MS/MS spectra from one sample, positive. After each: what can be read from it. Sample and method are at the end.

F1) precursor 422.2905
{81.0700, 227} C6H9+
{95.0863, 395} C7H11+
{97.0270, 228}
{107.0844, 165}
{109.1018, 243} C8H13+
{121.1002, 227}
{122.0243, 144} C6H4NO2+
{123.1193, 228}
{133.1014, 262} C10H13+
{140.0334, 377} C6H6NO3+
{149.1332, 153} C11H17+
{150.0541, 155} C8H8NO2+
{263.2389, 288}
{422.2910, 999} C24H40NO5+ (precursor)
ID: Composition C24H40NO5+; not identified further. RT = 444 s

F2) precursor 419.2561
{83.0860, 72} C6H11+
{93.0711, 53}
{95.0844, 116}
{98.9839, 346} H4O4P+
{107.0846, 60} C8H11+
{109.1021, 82} C8H13+
{121.1013, 165} C9H13+
{135.1166, 145} C10H15+
{149.1328, 84} C11H17+
{155.0101, 999} C3H8O5P+
{247.2424, 70} C18H31+
{265.2553, 74}
ID: Level 3: related to LPA 18:1, with -H2O (-18.0106 Da). That gives C21H40O6P+. The formula is firmer than the structure. RT = 454 s

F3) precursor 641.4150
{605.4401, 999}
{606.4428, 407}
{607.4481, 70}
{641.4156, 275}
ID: Unassigned. RT = 462 s

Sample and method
Source given for the study: food metagenome
Mass spectrometer: maXis
Setting: solid material, frozen
Food category: food_source_plant
Method: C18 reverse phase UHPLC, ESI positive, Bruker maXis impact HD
Material: paprika_ground
Extract: ethanol-water (19:1)
Study: GFOP - Food - Beverage - Data set 1
